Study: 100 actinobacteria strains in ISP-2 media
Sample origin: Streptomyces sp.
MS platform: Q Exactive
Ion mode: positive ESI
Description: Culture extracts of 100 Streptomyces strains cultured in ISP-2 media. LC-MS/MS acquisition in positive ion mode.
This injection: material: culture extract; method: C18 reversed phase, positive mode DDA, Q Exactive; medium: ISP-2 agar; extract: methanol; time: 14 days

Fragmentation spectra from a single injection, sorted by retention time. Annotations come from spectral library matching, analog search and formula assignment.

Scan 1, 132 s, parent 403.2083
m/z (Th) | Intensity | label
403.209 | 100 | C18H31N2O8+ (precursor)
244.118 | 77 | C11H18NO5+
319.166 | 39 | C17H23N2O4+
367.187 | 30 | C18H27N2O6+
241.155 | 22 | C12H21N2O3+
385.198 | 22 | C18H29N2O7+
226.108 | 11 | C11H16NO4+
208.097 | 11 | C11H14NO3+
349.177 | 7 | C18H25N2O5+
272.113 | 7 | C12H18NO6+
ID: C18H31N2O8+; most likely C18H30N2O8 as [M+H]+. No structure assigned. Likely class: Carboxylic acids and derivatives. (p = 0.91)

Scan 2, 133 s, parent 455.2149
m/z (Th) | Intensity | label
229.119 | 100 | C10H17N2O4+
183.113 | 60 | C9H15N2O2+
102.055 | 45 | C4H8NO2+
209.092 | 36 | C10H13N2O3+
181.098 | 35 | C9H13N2O2+
338.136 | 28 | C15H20N3O6+
118.086 | 12 | C5H12NO2+
211.108 | 10 | C10H15N2O3+
191.082 | 5 | C10H11N2O2+
230.122 | 5 | 
ID: Ion formula C20H31N4O8+; adduct and structure open. (p = 0.93)

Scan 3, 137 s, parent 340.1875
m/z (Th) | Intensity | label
181.098 | 100 | C9H13N2O2+
209.093 | 79 | C10H13N2O3+
132.102 | 67 | C6H14NO2+
229.155 | 9 | C11H21N2O3+
120.081 | 6 | C8H10N+
182.101 | 4 | 
210.096 | 4 | 
322.177 | 3 | 
ID: C16H26N3O5+; most likely C16H25N3O5 as [M+H]+. No structure assigned. (p = 0.93).
Ranked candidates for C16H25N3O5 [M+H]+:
  CCC(C)C(NC(=O)C1CCCN1C(=O)C1CCC(=O)N1)C(=O)O (in silico) (7%)
  CC(C)CC(NC(=O)C1CCCN1C(=O)C1CCC(=O)N1)C(=O)O (in silico) (4%)
  other (89%)

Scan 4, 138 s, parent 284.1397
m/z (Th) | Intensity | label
267.113 | 100 | C16H15N2O2+
284.140 | 72 | C16H18N3O2+ (precursor)
249.103 | 33 | C16H13N2O+
225.160 | 33 | 
242.187 | 27 | 
268.117 | 10 | 
237.103 | 9 | C15H13N2O+
266.129 | 7 | C16H16N3O+
197.129 | 4 | 
223.123 | 3 | 
ID: Ion formula C16H18N3O2+; adduct and structure open. (p = 0.97)

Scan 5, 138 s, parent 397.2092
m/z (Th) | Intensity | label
229.155 | 100 | C11H21N2O3+
266.114 | 74 | C12H16N3O4+
351.203 | 58 | C17H27N4O4+
183.150 | 54 | C10H19N2O+
238.119 | 10 | C11H16N3O3+
352.207 | 7 | 
183.077 | 6 | C8H11N2O3+
267.118 | 6 | 
230.159 | 6 | 
169.061 | 4 | C7H9N2O3+
ID: C18H29N4O6+; most likely C18H28N4O6 as [M+H]+. No structure assigned. Likely class: Polypeptides. (p = 0.96).
Ranked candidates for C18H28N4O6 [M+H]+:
  CCC(C)C(NC(=O)C1CCCN1C(=O)CNC(=O)C1CCC(=O)N1)C(=O)O (in silico) (18%)
  CC(C)CC(NC(=O)C1CCCN1C(=O)CNC(=O)C1CCC(=O)N1)C(=O)O (in silico) (5%)
  other (77%)

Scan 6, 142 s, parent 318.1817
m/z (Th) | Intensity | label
259.145 | 100 | C15H19N2O2+
276.171 | 82 | C15H22N3O2+
318.182 | 69 | C17H24N3O3+ (precursor)
222.032 | 60 | 
260.148 | 10 | 
258.161 | 10 | C15H20N3O+
180.021 | 10 | 
277.175 | 9 | 
273.087 | 8 | 
126.092 | 7 | C7H12NO+
ID: C17H24N3O3+; most likely C17H23N3O3 as [M+H]+. No structure assigned. Likely class: Carboxylic acids and derivatives. (p = 0.96).
Ranked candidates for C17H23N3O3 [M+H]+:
  CC(=O)NCCCCC1NC(=O)C(Cc2ccccc2)NC1=O (in silico) (17%)
  other (83%)

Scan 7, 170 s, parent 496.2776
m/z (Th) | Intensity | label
351.204 | 100 | C17H27N4O4+
266.114 | 63 | C12H16N3O4+
183.150 | 44 | C10H19N2O+
352.207 | 12 | 
379.198 | 9 | C18H27N4O5+
267.118 | 6 | 
211.145 | 6 | C11H19N2O2+
238.119 | 4 | C11H16N3O3+
120.081 | 4 | 
184.153 | 3 | 
ID: C23H38N5O7+; most likely C23H37N5O7 as [M+H]+. No structure assigned. Likely class: Polypeptides. (p = 0.97).
Ranked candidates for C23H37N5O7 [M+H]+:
  CCC(C)C(NC(=O)C1CCCN1C(=O)CNC(=O)C1CCC(=O)N1)C(=O)NC(C(=O)O)C(C)C (in silico) (15%)
  CC(C)CC(NC(=O)C1CCCN1C(=O)CNC(=O)C1CCC(=O)N1)C(=O)NC(C(=O)O)C(C)C (in silico) (4%)
  other (81%)

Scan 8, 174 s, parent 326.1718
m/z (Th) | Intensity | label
309.145 | 100 | C15H21N2O5+
326.172 | 58 | C15H24N3O5+ (precursor)
181.098 | 26 | C9H13N2O2+
280.166 | 21 | C14H22N3O3+
310.148 | 10 | 
263.140 | 5 | C14H19N2O3+
282.145 | 5 | C13H20N3O4+
165.066 | 3 | 
ID: C15H24N3O5+; most likely C15H23N3O5 as [M+H]+. No structure assigned. (p = 0.75)

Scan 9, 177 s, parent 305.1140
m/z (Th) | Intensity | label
188.071 | 100 | C11H10NO2+ (piece *C(Cc1c[nH]c2ccccc12)C(=O)O)
259.108 | 60 | C14H15N2O3+
159.092 | 46 | C10H11N2+ tryptophan immonium
130.065 | 28 | C9H8N+ indolylmethyl (quinolinium)
241.098 | 23 | C14H13N2O2+
174.067 | 11 | 
287.103 | 10 | C15H15N2O4+
146.060 | 10 | C9H8NO+
205.098 | 9 | C11H13N2O2+ (piece *NC(Cc1c[nH]c2ccccc12)C(=O)O)
269.093 | 9 | C15H13N2O3+
ID: Neutral formula C15H16N2O5 ([M+H]+); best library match 2-(3-carboxypropanoylamino)-3-indol-3-ylpropanoic acid, SMILES OC(=O)CCC(=O)NC(Cc1c[nH]c2ccccc12)C(=O)O. Belongs to Carboxylic acids and derivatives.

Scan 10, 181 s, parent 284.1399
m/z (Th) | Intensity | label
130.065 | 100 | C9H8N+ indolylmethyl (quinolinium)
284.140 | 26 | C16H18N3O2+ (precursor)
170.060 | 14 | C11H8NO+
132.081 | 8 | C9H10N+ (piece *Cc1c[nH]c2ccccc12)
131.069 | 5 | 
ID: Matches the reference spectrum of cyclo(L-Trp-L-Pro). Formula C16H17N3O2, ion [M+H]+, structure O=C1NC(Cc2c[nH]c3ccccc23)C(=O)N2CCCC12. Belongs to Organic acids and derivatives / Carboxylic acids and derivatives.

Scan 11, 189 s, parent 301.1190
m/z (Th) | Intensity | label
241.098 | 100 | C14H13N2O2+
283.108 | 81 | C16H15N2O3+
256.097 | 58 | C15H14NO3+
255.113 | 42 | C15H15N2O2+
229.098 | 23 | C13H13N2O2+
283.144 | 17 | 
226.074 | 14 | C13H10N2O2+•
301.119 | 11 | C16H17N2O4+ (precursor)
268.117 | 10 | 
242.101 | 8 | 
ID: Ion formula C16H17N2O4+; adduct and structure open. (p = 1.00)

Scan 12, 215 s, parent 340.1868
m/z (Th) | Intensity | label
323.161 | 100 | C16H23N2O5+
340.187 | 60 | C16H26N3O5+ (precursor)
181.098 | 33 | C9H13N2O2+
294.182 | 16 | C15H24N3O3+
324.164 | 11 | 
296.161 | 5 | C14H22N3O4+
243.134 | 5 | C11H19N2O4+
165.066 | 4 | 
165.103 | 4 | 
138.092 | 3 | 
ID: C16H26N3O5+; most likely C16H25N3O5 as [M+H]+. No structure assigned. (p = 0.72)

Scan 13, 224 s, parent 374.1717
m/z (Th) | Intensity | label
357.145 | 100 | C19H21N2O5+
374.172 | 52 | C19H24N3O5+ (precursor)
181.098 | 42 | C9H13N2O2+
328.167 | 13 | C18H22N3O3+
208.016 | 13 | 
358.149 | 12 | 
330.146 | 6 | C17H20N3O4+
138.092 | 5 | C8H12NO+
165.103 | 4 | C9H13N2O+
165.066 | 4 | 
ID: Ion formula C19H24N3O5+; adduct and structure open. (p = 0.98)

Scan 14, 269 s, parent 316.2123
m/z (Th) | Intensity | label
253.144 | 100 | C14H21O4+
271.155 | 14 | C14H23O5+
225.149 | 13 | C13H21O3+
254.147 | 8 | 
127.039 | 4 | 
121.101 | 4 | 
263.165 | 3 | 
ID: C16H30NO5+; most likely C16H26O5 as [M+NH4]+. No structure assigned. (p = 0.91)

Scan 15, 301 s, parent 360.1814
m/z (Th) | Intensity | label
270.149 | 100 | C17H20NO2+
282.149 | 99 | C18H20NO2+
300.160 | 88 | C18H22NO3+
360.181 | 46 | C20H26NO5+ (precursor)
314.176 | 33 | C19H24NO3+
296.165 | 33 | C19H22NO2+
258.150 | 28 | C16H20NO2+
103.039 | 22 | C4H7O3+
324.160 | 21 | C20H22NO3+
254.155 | 20 | C17H20NO+
ID: C20H26NO5+; most likely C20H25NO5 as [M+H]+. No structure assigned. (p = 0.94)

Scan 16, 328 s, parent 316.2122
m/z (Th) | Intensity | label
281.175 | 100 | C16H25O4+
253.180 | 28 | C15H25O3+
282.179 | 12 | 
299.186 | 11 | C16H27O5+
127.039 | 10 | C6H7O3+
165.019 | 4 | 
ID: Ion formula C16H30NO5+; adduct and structure open. (p = 1.00)

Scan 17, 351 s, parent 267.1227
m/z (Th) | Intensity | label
121.065 | 100 | C8H9O+
129.055 | 12 | C6H9O3+
147.065 | 12 | C6H11O4+
111.044 | 12 | C6H7O2+
105.070 | 9 | C8H9+
154.055 | 5 | 
122.068 | 5 | 
267.121 | 5 | C14H19O5+ (precursor)
123.081 | 4 | C8H11O+
169.086 | 3 | 
ID: Ion formula C14H19O5+; adduct and structure open. (p = 0.99)

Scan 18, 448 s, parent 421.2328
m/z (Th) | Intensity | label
421.234 | 100 | C18H39NaO7P+ (precursor)
321.145 | 36 | C12H27NaO6P+
146.982 | 22 | C2H5NaO4P+
221.055 | 7 | C6H15NaO5P+
203.045 | 6 | C6H13NaO4P+
322.148 | 3 | 
123.081 | 2 | C8H11O+
101.060 | 1 | C5H9O2+
113.060 | 1 | 
115.076 | 1 | 
ID: C18H39NaO7P+; most likely C18H39O7P as [M+Na]+. No structure assigned. Likely class: Organic phosphoric acids and derivatives. (p = 0.99).
Ranked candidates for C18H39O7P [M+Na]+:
  Tri(butoxyethyl)phosphate, CCCCOCCOP(=O)(OCCOCCCC)OCCOCCCC (17%)
  other (83%)

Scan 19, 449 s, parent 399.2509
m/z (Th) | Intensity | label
199.073 | 100 | C6H16O5P+
299.162 | 20 | C12H28O6P+ (piece *OP(=O)(OCCOCCCC)OCCOCCCC)
143.011 | 16 | C2H8O5P+
101.096 | 15 | 
142.123 | 5 | 
200.077 | 5 | 
125.000 | 4 | C2H6O4P+
243.100 | 3 | C8H20O6P+
ID: C18H39O7P, seen as [M+H]+. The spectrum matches Tri(butoxyethyl)phosphate, CCCCOCCOP(=O)(OCCOCCCC)OCCOCCCC (MSI level 2). (Organic phosphoric acids and derivatives)

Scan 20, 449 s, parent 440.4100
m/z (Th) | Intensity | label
440.411 | 100 | C27H54NO3+ (precursor)
340.322 | 62 | C21H42NO2+
283.264 | 14 | C18H35O2+
300.290 | 13 | C18H38NO2+
341.325 | 9 | 
123.117 | 2 | 
384.348 | 2 | 
ID: C27H54NO3+; most likely C27H53NO3 as [M+H]+. No structure assigned. (p = 0.93).
Ranked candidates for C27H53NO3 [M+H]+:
  CCCCCCCCCCCCCCCC(=O)OCCN1C(C)(C)CC(O)CC1(C)C (in silico) (20%)
  other (80%)

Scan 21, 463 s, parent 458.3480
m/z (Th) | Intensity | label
315.181 | 100 | C16H27O6+
133.086 | 83 | 
165.091 | 65 | C10H13O2+
121.065 | 40 | C8H9O+
209.118 | 32 | C12H17O3+
291.232 | 30 | 
247.206 | 16 | C17H27O+
177.112 | 13 | 
123.042 | 11 | 
147.081 | 10 | C10H11O+
ID: C25H48NO6+; most likely C25H44O6 as [M+NH4]+. No structure assigned. Likely class: Benzene and substituted derivatives. (p = 0.97).
Ranked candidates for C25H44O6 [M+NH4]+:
  CCCCCCC(C)(C)c1ccc(OCCOCCOCCOCCOCCO)cc1 (43%)
  CCCCCCCCCc1ccc(OCCOCCOCCOCCOCCO)cc1 (11%)
  CCCCCC(C)(CC)c1ccc(OCCOCCOCCOCCOCCO)cc1 (4%)
  CCC(C)CCC(CC)c1ccc(OCCOCCOCCOCCOCCO)cc1 (4%)
  other (38%)

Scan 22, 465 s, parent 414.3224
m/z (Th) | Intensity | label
271.155 | 100 | C14H23O5+
165.091 | 52 | C10H13O2+
121.065 | 37 | C8H9O+
133.086 | 29 | 
209.118 | 19 | C12H17O3+
119.086 | 17 | C9H11+
272.158 | 10 | 
177.113 | 8 | 
183.102 | 6 | C10H15O3+
123.081 | 6 | C8H11O+
ID: C23H44NO5+; most likely C23H40O5 as [M+NH4]+. No structure assigned. (p = 0.94).
Ranked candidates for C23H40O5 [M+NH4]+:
  CCCCCCC(C)(C)c1ccc(OCCOCCOCCOCCO)cc1 (8%)
  nonoxynol 4, CCCCCCCCCc1ccc(OCCOCCOCCOCCO)cc1 (6%)
  other (86%)

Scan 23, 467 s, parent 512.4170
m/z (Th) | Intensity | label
133.086 | 100 | C6H13O3+
327.202 | 32 | C14H31O8+
177.113 | 27 | C8H17O4+
283.175 | 6 | C12H27O7+
239.149 | 5 | C10H23O6+
356.325 | 4 | 
130.087 | 4 | 
134.089 | 4 | 
221.139 | 4 | 
123.081 | 3 | 
ID: C26H58NO8+; most likely C26H54O8 as [M+NH4]+. No structure assigned. Likely class: Organooxygen compounds. (p = 0.96).
Ranked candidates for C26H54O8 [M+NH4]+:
  Dodecylheptaglycol, CCCCCCCCCCCCOCCOCCOCCOCCOCCOCCOCCO (38%)
  CCCCCCCCCCC(C)OCCOCCOCCOCCOCCOCCOCCO (in silico) (4%)
  CCCCCCCC(CCCC)OCCOCCOCCOCCOCCOCCOCCO (4%)
  other (54%)

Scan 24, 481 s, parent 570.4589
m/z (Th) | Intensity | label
133.086 | 100 | C6H13O3+
177.113 | 30 | C8H17O4+
371.229 | 19 | C16H35O9+
123.042 | 7 | 
221.139 | 5 | C10H21O5+
123.081 | 4 | C8H11O+
283.176 | 4 | C12H27O7+
327.202 | 4 | C14H31O8+
134.089 | 4 | 
137.058 | 4 | 
ID: C29H64NO9+; most likely C29H60O9 as [M+NH4]+. No structure assigned. Likely class: Organooxygen compounds. (p = 0.92).
Ranked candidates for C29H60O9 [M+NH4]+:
  CCCCCCCCCCCC(C)OCCOCCOCCOCCOCCOCCOCCOCCO (27%)
  CCCCCCCCCCCCCOCCOCCOCCOCCOCCOCCOCCOCCO (18%)
  other (55%)

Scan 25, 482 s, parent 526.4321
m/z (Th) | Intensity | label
133.086 | 100 | 
327.202 | 30 | C14H31O8+
177.112 | 24 | 
239.149 | 5 | C10H23O6+
283.176 | 5 | C12H27O7+
221.139 | 4 | 
134.089 | 3 | 
328.205 | 3 | 
ID: C27H60NO8+; most likely C27H56O8 as [M+NH4]+. No structure assigned. Likely class: Organooxygen compounds. (p = 0.98).
Ranked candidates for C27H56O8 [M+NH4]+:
  CCCCCCCCCCCCCOCCOCCOCCOCCOCCOCCOCCO (17%)
  CCCCCCCCCCCC(C)OCCOCCOCCOCCOCCOCCOCCO (in silico) (9%)
  other (74%)

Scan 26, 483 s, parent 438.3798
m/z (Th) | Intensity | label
133.086 | 100 | 
239.149 | 93 | C10H23O6+
177.113 | 16 | 
195.123 | 8 | C8H19O5+
151.097 | 8 | C6H15O4+
240.153 | 5 | 
398.247 | 4 | 
123.042 | 3 | 
130.086 | 3 | 
ID: C23H52NO6+; most likely C23H48O6 as [M+NH4]+. No structure assigned. Likely class: Organooxygen compounds. (p = 0.92).
Ranked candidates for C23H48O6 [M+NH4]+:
  2-[2-[2-[2-(2-tridecoxyethoxy)ethoxy]ethoxy]ethoxy]ethanol, CCCCCCCCCCCCCOCCOCCOCCOCCOCCO (13%)
  CCCCCCCCCCCC(C)OCCOCCOCCOCCOCCO (in silico) (12%)
  other (75%)

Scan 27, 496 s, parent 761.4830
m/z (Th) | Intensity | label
729.456 | 100 | C40H66NaO10+
761.483 | 25 | C41H70NaO11+ (precursor)
730.460 | 22 | 
123.042 | 3 | 
ID: C41H70NaO11+; most likely C41H70O11 as [M+Na]+. No structure assigned. (p = 0.97).
Ranked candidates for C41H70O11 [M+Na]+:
  COC1CC(CC(O)CCC(C)C=C(C)C(=O)O)OC2(OC(C)(C3CCC(C)(C4OC(C5OC(OC)(OC)C(C)CC5C)CC4C)O3)CC2C)C1C (7%)
  COC1CC(CC2CCC(C)C(C(C)C(=O)O)O2)OC2(OC(C)(C3CCC(C)(C4OC(C5OC(CO)(OC)C(C)CC5C)CC4C)O3)CC2C)C1C (6%)
  COC(=O)C(C)C1OC(CC2CC(OC)C(C)C3(O2)OC(C)(C2CCC(C)(C4OC(C5OC(O)(CO)C(C)CC5C)CC4C)O2)CC3C)CCC1C (in silico) (3%)
  other (84%)

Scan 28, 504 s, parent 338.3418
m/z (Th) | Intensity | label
338.342 | 100 | C22H44NO+ (precursor)
303.305 | 70 | C22H39+
321.316 | 62 | C22H41O+
135.117 | 49 | C10H15+
209.079 | 45 | 
149.133 | 43 | C11H17+
109.101 | 38 | C8H13+
111.117 | 37 | C8H15+
123.117 | 29 | C9H15+
121.101 | 28 | C9H13+
ID: Level 3: C22H43NO | [M+H]+ | FA 22:1 amide or isomer. (fatty acid amide)

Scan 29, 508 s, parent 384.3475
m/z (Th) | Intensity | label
338.342 | 100 | C22H44NO+
321.316 | 40 | C22H41O+
303.305 | 37 | C22H39+
255.121 | 27 | 
123.042 | 15 | 
135.117 | 14 | C10H15+
339.346 | 14 | 
109.101 | 13 | C8H13+
149.133 | 12 | C11H17+
111.117 | 11 | C8H15+
ID: C23H46NO3+; most likely C23H45NO3 as [M+H]+. No structure assigned. (p = 0.98)

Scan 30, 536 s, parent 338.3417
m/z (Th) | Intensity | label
338.342 | 100 | C22H44NO+ (precursor)
303.305 | 67 | C22H39+
321.316 | 53 | C22H41O+
135.117 | 36 | C10H15+
111.117 | 36 | C8H15+
149.133 | 29 | C11H17+
121.101 | 28 | C9H13+
114.092 | 23 | C6H12NO+
109.101 | 22 | C8H13+
123.117 | 21 | C9H15+
ID: [M+H]+ of C22H43NO. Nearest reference: FA 22:1 amide; the fit is partial. The chain is known only by its carbons and double bonds. Class: fatty acid amide.

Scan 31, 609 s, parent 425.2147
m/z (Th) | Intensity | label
123.042 | 100 | C5H8NaO2+
425.215 | 92 | C20H34NaO8+ (precursor)
295.152 | 49 | C14H24NaO5+
181.084 | 49 | C8H14NaO3+
237.110 | 42 | C11H18NaO4+
137.058 | 39 | C6H10NaO2+
195.099 | 23 | C9H16NaO3+
177.089 | 20 | C9H14NaO2+
179.068 | 18 | C8H12NaO3+
193.084 | 18 | C9H14NaO3+
ID: C20H34NaO8+; most likely C20H34O8 as [M+Na]+. No structure assigned. (p = 0.91)

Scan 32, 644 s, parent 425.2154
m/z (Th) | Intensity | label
123.042 | 100 | C5H8NaO2+
425.215 | 91 | C20H34NaO8+ (precursor)
237.110 | 55 | C11H18NaO4+
137.058 | 47 | C6H10NaO2+
181.084 | 43 | C8H14NaO3+
295.152 | 38 | 
195.100 | 20 | C9H16NaO3+
193.084 | 20 | C9H14NaO3+
179.068 | 20 | C8H12NaO3+
209.079 | 18 | C9H14NaO4+
ID: C20H34NaO8+; most likely C20H34O8 as [M+Na]+. No structure assigned. (p = 0.91)

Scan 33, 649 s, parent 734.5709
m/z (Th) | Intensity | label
593.552 | 100 | C38H73O4+
593.513 | 29 | C37H69O5+
594.555 | 24 | 
579.499 | 9 | C36H67O5+
594.517 | 9 | 
109.102 | 9 | C8H13+
123.117 | 6 | C9H15+
239.238 | 6 | C16H31O+
111.117 | 5 | C8H15+
137.133 | 4 | 
ID: Level 3: PE 35:0 | C40H80NO8P | [M+H]+.
